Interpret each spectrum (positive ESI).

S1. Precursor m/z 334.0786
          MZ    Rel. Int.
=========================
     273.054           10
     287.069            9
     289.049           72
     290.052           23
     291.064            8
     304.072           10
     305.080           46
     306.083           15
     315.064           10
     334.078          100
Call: Unknown. Observed at 264 s.

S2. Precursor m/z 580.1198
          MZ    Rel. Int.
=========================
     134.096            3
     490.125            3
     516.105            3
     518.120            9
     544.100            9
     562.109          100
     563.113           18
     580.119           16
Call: C30H23NNaO10+; most likely C30H23NO10 as [M+Na]+. No structure assigned. Observed at 267 s.
Fragment ions: 580.119 C30H23NNaO10+ (precursor); 562.109 C30H21NNaO9+ (H2O lost); 518.120 C29H21NNaO7+ (CH2O3 lost)

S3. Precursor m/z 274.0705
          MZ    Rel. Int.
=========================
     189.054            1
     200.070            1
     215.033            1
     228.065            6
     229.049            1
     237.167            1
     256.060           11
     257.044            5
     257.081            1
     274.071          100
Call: C14H12NO5+; most likely C14H11NO5 as [M+H]+. No structure assigned. Observed at 274 s.
Fragment ions: 274.071 C14H12NO5+ (precursor); 257.044 C14H9O5+ (NH3 lost); 256.060 C14H10NO4+ (H2O lost); 229.049 C13H9O4+ (CH3NO lost); 228.065 C13H10NO3+ (CH2O2 lost); 215.033 C12H7O4+ (C2H5NO lost); 200.070 C12H10NO2+ (C2H2O3 lost); 189.054 C11H9O3+ (C3H3NO2 lost)

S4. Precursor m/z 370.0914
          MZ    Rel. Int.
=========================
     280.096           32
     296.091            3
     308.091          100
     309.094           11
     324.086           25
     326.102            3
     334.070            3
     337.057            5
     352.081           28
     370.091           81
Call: C19H16NO7+; most likely C19H15NO7 as [M+H]+. No structure assigned. Observed at 275 s.
Fragment ions: 370.091 C19H16NO7+ (precursor); 352.081 C19H14NO6+ (H2O lost); 324.086 C18H14NO5+ (CH2O2 lost); 308.091 C18H14NO4+ (CH2O3 lost); 280.096 C17H14NO3+ (C2H2O4 lost)

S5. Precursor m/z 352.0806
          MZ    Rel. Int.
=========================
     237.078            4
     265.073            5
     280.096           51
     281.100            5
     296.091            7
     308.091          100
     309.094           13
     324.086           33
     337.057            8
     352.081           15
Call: C19H14NO6+; most likely C19H13NO6 as [M+H]+. No structure assigned. Observed at 275 s.
Fragment ions: 352.081 C19H14NO6+ (precursor); 324.086 C18H14NO5+ (CO lost); 308.091 C18H14NO4+ (CO2 lost); 296.091 C17H14NO4+ (C2O2 lost); 280.096 C17H14NO3+ (C2O3 lost)

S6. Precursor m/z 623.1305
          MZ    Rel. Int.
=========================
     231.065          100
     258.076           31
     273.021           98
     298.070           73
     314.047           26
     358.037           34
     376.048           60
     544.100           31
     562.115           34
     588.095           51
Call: No annotation. Observed at 276 s.

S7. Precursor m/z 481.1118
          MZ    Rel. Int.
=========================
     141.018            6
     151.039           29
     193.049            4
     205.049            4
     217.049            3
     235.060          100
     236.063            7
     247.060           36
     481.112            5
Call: The ion is C25H21O10+. Observed at 278 s.
Fragment ions: 481.112 C25H21O10+ (precursor); 247.060 C13H11O5+; 235.060 C12H11O5+; 151.039 C8H7O3+; 141.018 C6H5O4+

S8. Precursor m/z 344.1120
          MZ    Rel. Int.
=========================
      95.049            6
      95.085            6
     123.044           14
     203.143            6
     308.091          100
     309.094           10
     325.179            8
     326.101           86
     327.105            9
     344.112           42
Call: C18H18NO6+; most likely C18H17NO6 as [M+H]+. No structure assigned. Observed at 278 s.
Fragment ions: 344.112 C18H18NO6+ (precursor); 326.101 C18H16NO5+ (H2O lost); 308.091 C18H14NO4+ (2 H2O lost); 123.044 C7H7O2+; 95.085 C7H11+; 95.049 C6H7O+

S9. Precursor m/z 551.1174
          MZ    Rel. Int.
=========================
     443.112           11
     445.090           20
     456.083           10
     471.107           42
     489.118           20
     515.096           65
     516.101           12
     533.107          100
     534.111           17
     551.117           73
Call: C28H23O12+; most likely C28H22O12 as [M+H]+. No structure assigned. Observed at 279 s.
Fragment ions: 551.117 C28H23O12+ (precursor); 533.107 C28H21O11+ (H2O lost); 515.096 C28H19O10+ (2 H2O lost); 489.118 C27H21O9+ (CH2O3 lost); 471.107 C27H19O8+ (CH4O4 lost); 456.083 C26H16O8+•; 445.090 C25H17O8+; 443.112 C26H19O7+

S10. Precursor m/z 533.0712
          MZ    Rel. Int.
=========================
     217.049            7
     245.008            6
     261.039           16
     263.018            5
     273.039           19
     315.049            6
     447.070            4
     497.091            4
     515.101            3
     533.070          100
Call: C27H17O12+; most likely C27H16O12 as [M+H]+. No structure assigned. Observed at 284 s.
Fragment ions: 533.070 C27H17O12+ (precursor); 447.070 C24H15O9+ (C3H2O3 lost); 315.049 C16H11O7+; 273.039 C14H9O6+; 263.018 C12H7O7+; 261.039 C13H9O6+; 217.049 C12H9O4+

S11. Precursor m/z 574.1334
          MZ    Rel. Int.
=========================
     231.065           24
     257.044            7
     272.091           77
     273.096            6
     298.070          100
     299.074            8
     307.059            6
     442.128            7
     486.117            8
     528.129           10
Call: The ion is C30H24NO11+. Observed at 287 s.
Fragment ions: 528.129 C29H22NO9+ (CH2O2 lost); 486.117 C27H20NO8+ (C3H4O3 lost); 442.128 C26H20NO6+; 307.059 C18H11O5+; 298.070 C16H12NO5+; 272.091 C15H14NO4+; 257.044 C14H9O5+; 231.065 C13H11O4+

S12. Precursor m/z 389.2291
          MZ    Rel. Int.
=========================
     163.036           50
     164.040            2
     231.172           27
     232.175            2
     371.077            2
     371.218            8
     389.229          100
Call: C21H34NaO5+; most likely C21H34O5 as [M+Na]+. No structure assigned. Observed at 289 s.
Fragment ions: 389.229 C21H34NaO5+ (precursor); 371.218 C21H32NaO4+ (H2O lost); 231.172 C14H24NaO+; 163.036 C7H8NaO3+

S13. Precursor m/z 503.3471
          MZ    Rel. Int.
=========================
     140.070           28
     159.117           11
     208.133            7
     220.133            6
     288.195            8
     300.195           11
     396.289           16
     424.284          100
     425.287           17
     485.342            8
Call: The ion is C29H47N2O5+. Observed at 289 s.
Fragment ions: 424.284 C27H38NO3+ (C2H9NO2 lost); 396.289 C26H38NO2+; 300.195 C19H26NO2+; 288.195 C18H26NO2+; 220.133 C13H18NO2+; 208.133 C12H18NO2+; 159.117 C12H15+; 140.070 C7H10NO2+

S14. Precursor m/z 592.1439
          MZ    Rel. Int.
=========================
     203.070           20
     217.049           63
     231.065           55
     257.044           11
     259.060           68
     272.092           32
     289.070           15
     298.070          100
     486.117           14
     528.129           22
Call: C30H26NO12+; most likely C30H25NO12 as [M+H]+. No structure assigned. Observed at 291 s.
Fragment ions: 528.129 C29H22NO9+ (CH2O2 + H2O lost); 486.117 C27H20NO8+; 298.070 C16H12NO5+; 289.070 C15H13O6+; 272.092 C15H14NO4+; 259.060 C14H11O5+; 257.044 C14H9O5+; 231.065 C13H11O4+; 217.049 C12H9O4+; 203.070 C12H11O3+

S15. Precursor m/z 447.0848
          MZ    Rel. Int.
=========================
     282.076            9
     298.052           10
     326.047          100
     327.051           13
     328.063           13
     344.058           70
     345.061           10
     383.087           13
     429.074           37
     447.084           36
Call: C20H19N2O8S+; most likely C20H18N2O8S as [M+H]+. No structure assigned. Class: Carboxylic acids and derivatives. Observed at 291 s.
Fragment ions: 447.084 C20H19N2O8S+ (precursor); 429.074 C20H17N2O7S+ (H2O lost); 383.087 C19H15N2O7+ (CH4OS lost); 344.058 C17H14NO5S+; 328.063 C17H14NO4S+; 326.047 C17H12NO4S+; 298.052 C16H12NO3S+; 282.076 C16H12NO4+

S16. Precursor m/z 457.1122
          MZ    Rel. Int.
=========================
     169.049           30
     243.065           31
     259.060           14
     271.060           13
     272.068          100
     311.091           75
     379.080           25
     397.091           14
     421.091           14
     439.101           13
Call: The ion is C23H21O10+. Observed at 291 s.
Fragment ions: 439.101 C23H19O9+ (H2O lost); 421.091 C23H17O8+ (2 H2O lost); 397.091 C21H17O8+ (C2H4O2 lost); 379.080 C21H15O7+ (C2H6O3 lost); 311.091 C18H15O5+; 272.068 C15H12O5+•; 271.060 C15H11O5+; 259.060 C14H11O5+; 243.065 C14H11O4+; 169.049 C8H9O4+

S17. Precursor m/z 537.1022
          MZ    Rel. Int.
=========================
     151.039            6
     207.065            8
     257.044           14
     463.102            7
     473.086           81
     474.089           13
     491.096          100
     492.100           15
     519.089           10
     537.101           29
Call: The ion is C27H21O12+. Observed at 294 s.
Fragment ions: 537.101 C27H21O12+ (precursor); 491.096 C26H19O10+ (CH2O2 lost); 473.086 C26H17O9+ (CH2O2 + H2O lost); 463.102 C25H19O9+ (C2H2O3 lost); 257.044 C14H9O5+; 207.065 C11H11O4+; 151.039 C8H7O3+

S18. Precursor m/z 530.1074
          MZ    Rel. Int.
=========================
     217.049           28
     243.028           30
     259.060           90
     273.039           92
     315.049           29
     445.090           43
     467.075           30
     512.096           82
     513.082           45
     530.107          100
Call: The ion is C28H20NO10+. Observed at 303 s.
Fragment ions: 530.107 C28H20NO10+ (precursor); 513.082 C28H17O10+ (NH3 lost); 512.096 C28H18NO9+ (H2O lost); 467.075 C27H15O8+ (CH5NO2 lost); 445.090 C25H17O8+ (C3H3NO2 lost); 315.049 C16H11O7+; 273.039 C14H9O6+; 259.060 C14H11O5+; 243.028 C13H7O5+; 217.049 C12H9O4+

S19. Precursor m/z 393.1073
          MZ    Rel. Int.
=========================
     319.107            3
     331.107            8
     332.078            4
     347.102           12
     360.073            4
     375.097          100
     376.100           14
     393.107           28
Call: The ion is C21H17N2O6+. Observed at 307 s.
Fragment ions: 393.107 C21H17N2O6+ (precursor); 375.097 C21H15N2O5+ (H2O lost); 347.102 C20H15N2O4+ (CH2O2 lost); 331.107 C20H15N2O3+ (CH2O3 lost)

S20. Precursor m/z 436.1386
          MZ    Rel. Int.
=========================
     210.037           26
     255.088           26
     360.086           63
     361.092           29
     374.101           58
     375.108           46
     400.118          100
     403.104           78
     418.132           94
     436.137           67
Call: C24H22NO7+; most likely C24H21NO7 as [M+H]+. No structure assigned. Observed at 309 s.
Fragment ions: 436.137 C24H22NO7+ (precursor); 403.104 C23H17NO6+•; 400.118 C24H18NO5+ (2 H2O lost); 375.108 C22H17NO5+•; 374.101 C22H16NO5+ (C2H6O2 lost); 360.086 C21H14NO5+ (C3H8O2 lost); 255.088 C15H13NO3+•

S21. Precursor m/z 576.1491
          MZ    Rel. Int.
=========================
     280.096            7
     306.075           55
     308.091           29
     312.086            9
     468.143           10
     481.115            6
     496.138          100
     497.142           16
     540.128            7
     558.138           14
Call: The ion is C30H26NO11+. Observed at 313 s.
Fragment ions: 558.138 C30H24NO10+ (H2O lost); 540.128 C30H22NO9+ (2 H2O lost); 496.138 C29H22NO7+ (CH4O4 lost); 468.143 C28H22NO6+; 312.086 C17H14NO5+; 308.091 C18H14NO4+; 306.075 C18H12NO4+; 280.096 C17H14NO3+

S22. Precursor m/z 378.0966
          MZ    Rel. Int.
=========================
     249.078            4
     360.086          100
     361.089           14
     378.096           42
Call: Ion C21H16NO6+; neutral C21H15NO6, RDBE 15; structure open. Observed at 314 s.
Fragment ions: 378.096 C21H16NO6+ (precursor); 360.086 C21H14NO5+ (H2O lost)

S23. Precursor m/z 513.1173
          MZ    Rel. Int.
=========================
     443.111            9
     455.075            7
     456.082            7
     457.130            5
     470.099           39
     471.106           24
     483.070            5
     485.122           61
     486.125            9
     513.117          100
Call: Tentative composition C29H21O9+. Observed at 315 s.
Fragment ions: 513.117 C29H21O9+ (precursor); 485.122 C28H21O8+ (CO lost); 483.070 C27H15O9+ (C2H6 lost); 471.106 C27H19O8+ (C2H2O lost); 470.099 C27H18O8+•; 456.082 C26H16O8+•; 455.075 C26H15O8+ (C3H6O lost); 443.111 C26H19O7+ (C3H2O2 lost)

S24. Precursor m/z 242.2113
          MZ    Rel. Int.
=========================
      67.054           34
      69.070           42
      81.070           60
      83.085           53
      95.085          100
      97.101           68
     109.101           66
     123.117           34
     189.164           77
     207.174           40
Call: The ion is C14H28NO2+. Observed at 322 s.
Fragment ions: 207.174 C14H23O+ (H2O + NH3 lost); 189.164 C14H21+ (2 H2O + NH3 lost); 123.117 C9H15+; 109.101 C8H13+; 97.101 C7H13+; 95.085 C7H11+; 83.085 C6H11+; 81.070 C6H9+; 69.070 C5H9+; 67.054 C5H7+

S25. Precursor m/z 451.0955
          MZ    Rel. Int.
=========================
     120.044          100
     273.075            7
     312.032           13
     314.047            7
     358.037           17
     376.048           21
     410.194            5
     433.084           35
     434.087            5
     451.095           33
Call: C23H19N2O6S+; most likely C23H18N2O6S as [M+H]+. No structure assigned. Observed at 327 s.
Fragment ions: 451.095 C23H19N2O6S+ (precursor); 433.084 C23H17N2O5S+ (H2O lost); 358.037 C17H12NO6S+ (C6H7N lost); 314.047 C16H12NO4S+; 312.032 C16H10NO4S+; 273.075 C15H13O5+; 120.044 C7H6NO+

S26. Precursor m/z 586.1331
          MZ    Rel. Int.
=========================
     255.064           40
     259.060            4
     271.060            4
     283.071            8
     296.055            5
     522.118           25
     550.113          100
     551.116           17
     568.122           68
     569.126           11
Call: C31H24NO11+; most likely C31H23NO11 as [M+H]+. No structure assigned. Observed at 331 s.
Fragment ions: 568.122 C31H22NO10+ (H2O lost); 550.113 C31H20NO9+ (2 H2O lost); 522.118 C30H20NO8+ (CH2O2 + H2O lost); 296.055 C16H10NO5+; 271.060 C15H11O5+; 259.060 C14H11O5+; 255.064 C15H11O4+

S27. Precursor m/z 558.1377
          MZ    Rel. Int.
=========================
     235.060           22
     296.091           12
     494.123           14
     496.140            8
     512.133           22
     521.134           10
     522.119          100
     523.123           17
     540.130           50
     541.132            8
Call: C30H24NO10+; most likely C30H23NO10 as [M+H]+. No structure assigned. Observed at 333 s.
Fragment ions: 540.130 C30H22NO9+ (H2O lost); 522.119 C30H20NO8+ (2 H2O lost); 512.133 C29H22NO8+ (CH2O2 lost); 496.140 C29H22NO7+ (CH2O3 lost); 494.123 C29H20NO7+ (CH2O2 + H2O lost); 296.091 C17H14NO4+; 235.060 C12H11O5+

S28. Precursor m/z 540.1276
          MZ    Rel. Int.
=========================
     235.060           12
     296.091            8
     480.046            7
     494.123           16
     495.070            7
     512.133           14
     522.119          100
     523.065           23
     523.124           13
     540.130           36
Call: C30H22NO9+; most likely C30H21NO9 as [M+H]+. No structure assigned. Observed at 333 s.
Structure candidates for C30H21NO9 [M+H]+, most likely first: Fredericamycin A, CC=CC=Cc1cc2cc3c(c(O)c2c(=O)[nH]1)C1(CC3)C(O)=c2c(=O)c3c(=O)cc(OC)c(=O)c=3c(=O)c2=C1O: 0.37; other: 0.63
Fragment ions: 540.130 C30H22NO9+ (precursor); 522.119 C30H20NO8+ (H2O lost); 512.133 C29H22NO8+ (CO lost); 495.070 C28H15O9+ (C2H7N lost); 494.123 C29H20NO7+ (CH2O2 lost); 296.091 C17H14NO4+; 235.060 C12H11O5+

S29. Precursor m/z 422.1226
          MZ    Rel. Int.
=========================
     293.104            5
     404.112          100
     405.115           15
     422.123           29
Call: Tentative composition C23H20NO7+. Another ion of the same compound would help confirm this. Observed at 336 s.
Fragment ions: 422.123 C23H20NO7+ (precursor); 404.112 C23H18NO6+ (H2O lost)

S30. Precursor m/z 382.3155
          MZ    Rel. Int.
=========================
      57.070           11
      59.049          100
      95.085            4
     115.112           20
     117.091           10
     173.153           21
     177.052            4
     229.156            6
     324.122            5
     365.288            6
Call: C19H44NO6+; most likely C19H40O6 as [M+NH4]+. No structure assigned. Class: Organooxygen compounds. Observed at 349 s.
Structure candidates for C19H40O6 [M+NH4]+, most likely first: 5,8,11,14-tetramethyl-4,7,10,13,16-pentaoxaicosan-2-ol, CCCCOCC(C)OCC(C)OCC(C)OCC(C)OCC(C)O: 0.21; CCCCOC(C)COC(C)COC(C)COC(C)COC(C)CO: 0.10; CC(C)COC(C)COC(C)COC(C)COC(C)COC(C)CO: 0.06; other: 0.63
Fragment ions: 365.288 C19H41O6+ (NH3 lost); 173.153 C10H21O2+; 117.091 C6H13O2+; 115.112 C7H15O+; 59.049 C3H7O+; 57.070 C4H9+

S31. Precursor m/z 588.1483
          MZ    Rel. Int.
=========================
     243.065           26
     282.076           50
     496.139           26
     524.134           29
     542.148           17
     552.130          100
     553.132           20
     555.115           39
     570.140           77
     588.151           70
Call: C31H26NO11+; most likely C31H25NO11 as [M+H]+. No structure assigned. Observed at 357 s.
Fragment ions: 588.151 C31H26NO11+ (precursor); 570.140 C31H24NO10+ (H2O lost); 555.115 C30H21NO10+•; 552.130 C31H22NO9+ (2 H2O lost); 524.134 C30H22NO8+ (CH2O2 + H2O lost); 496.139 C29H22NO7+ (C2H4O4 lost); 282.076 C16H12NO4+; 243.065 C14H11O4+

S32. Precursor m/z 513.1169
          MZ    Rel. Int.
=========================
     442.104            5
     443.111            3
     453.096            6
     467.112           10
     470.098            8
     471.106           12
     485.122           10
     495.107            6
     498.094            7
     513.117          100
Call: The ion is C29H21O9+. Observed at 366 s.
Fragment ions: 513.117 C29H21O9+ (precursor); 498.094 C28H18O9+•; 495.107 C29H19O8+ (H2O lost); 485.122 C28H21O8+ (CO lost); 471.106 C27H19O8+ (C2H2O lost); 470.098 C27H18O8+•; 467.112 C28H19O7+ (CH2O2 lost); 453.096 C27H17O7+ (C2H4O2 lost); 443.111 C26H19O7+ (C3H2O2 lost); 442.104 C26H18O7+•

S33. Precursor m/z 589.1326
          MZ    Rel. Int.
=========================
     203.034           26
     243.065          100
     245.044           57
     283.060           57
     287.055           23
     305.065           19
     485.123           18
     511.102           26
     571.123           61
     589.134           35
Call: The ion is C31H25O12+. Observed at 376 s.
Fragment ions: 589.134 C31H25O12+ (precursor); 571.123 C31H23O11+ (H2O lost); 511.102 C29H19O9+ (C2H6O3 lost); 485.123 C28H21O8+; 305.065 C15H13O7+; 287.055 C15H11O6+; 283.060 C16H11O5+; 245.044 C13H9O5+; 243.065 C14H11O4+; 203.034 C11H7O4+

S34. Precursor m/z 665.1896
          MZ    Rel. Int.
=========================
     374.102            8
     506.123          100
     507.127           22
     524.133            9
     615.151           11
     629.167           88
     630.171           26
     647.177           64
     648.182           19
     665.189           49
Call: Level 4: C29H35BrF2N6O5 | [M+H]+. Observed at 380 s.
Fragment ions: 665.189 C29H36BrF2N6O5+ (precursor); 647.177 C29H34BrF2N6O4+ (H2O lost); 629.167 C29H32BrF2N6O3+ (2 H2O lost); 615.151 C28H30BrF2N6O3+ (CH6O2 lost); 524.133 C27H28BrFN3O2+

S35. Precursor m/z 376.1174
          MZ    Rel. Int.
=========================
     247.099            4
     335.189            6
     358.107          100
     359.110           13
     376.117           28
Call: The ion is best explained as C22H18NO5+. Observed at 380 s.
Fragment ions: 376.117 C22H18NO5+ (precursor); 358.107 C22H16NO4+ (H2O lost)

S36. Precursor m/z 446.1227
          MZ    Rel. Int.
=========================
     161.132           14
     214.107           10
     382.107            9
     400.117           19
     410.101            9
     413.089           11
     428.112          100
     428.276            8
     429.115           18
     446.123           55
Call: C25H20NO7+; most likely C25H19NO7 as [M+H]+. No structure assigned. Observed at 388 s.
Fragment ions: 446.123 C25H20NO7+ (precursor); 428.112 C25H18NO6+ (H2O lost); 413.089 C24H15NO6+•; 410.101 C25H16NO5+ (2 H2O lost); 400.117 C24H18NO5+ (CH2O2 lost); 382.107 C24H16NO4+ (CH2O2 + H2O lost)

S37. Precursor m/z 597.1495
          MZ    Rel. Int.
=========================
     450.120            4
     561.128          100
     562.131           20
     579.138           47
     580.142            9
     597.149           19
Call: The ion is C32H25N2O10+. Another ion of the same compound would help confirm this. Observed at 394 s.
Fragment ions: 597.149 C32H25N2O10+ (precursor); 579.138 C32H23N2O9+ (H2O lost); 561.128 C32H21N2O8+ (2 H2O lost)

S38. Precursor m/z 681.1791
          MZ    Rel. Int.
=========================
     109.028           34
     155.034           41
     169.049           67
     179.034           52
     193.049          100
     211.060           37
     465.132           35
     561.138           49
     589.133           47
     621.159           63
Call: C34H33O15+; most likely C34H32O15 as [M+H]+. No structure assigned. Observed at 404 s.
Structure candidates for C34H32O15 [M+H]+, most likely first: COC(=O)C12Oc3c(c(O)cc(C)c3-c3ccc4c(c3O)C(=O)C3C(=O)CC(C)C(O)C3(C(=O)OC)O4)C(=O)C1C(=O)CCC2OC(C)=O: 0.20; COC(=O)C12Oc3cc(C)c(-c4ccc(O)c5c4OC4(C(=O)OC)C(C(=O)CC(C)C4OC(C)=O)C5=O)c(O)c3C(=O)C1C(=O)CCC2O: 0.11; other: 0.69
Fragment ions: 621.159 C32H29O13+ (C2H4O2 lost); 589.133 C31H25O12+ (C3H8O3 lost); 561.138 C30H25O11+; 465.132 C29H21O6+; 211.060 C10H11O5+; 193.049 C10H9O4+; 179.034 C9H7O4+; 169.049 C8H9O4+; 155.034 C7H7O4+; 109.028 C6H5O2+

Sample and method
Organism: Alternaria
MS platform: Q Exactive
Extract: ethyl acetate
Material: fungal culture extract
Time: 3 weeks
Method: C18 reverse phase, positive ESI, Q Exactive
Title: Chemical and Genetic Fungal Diversity
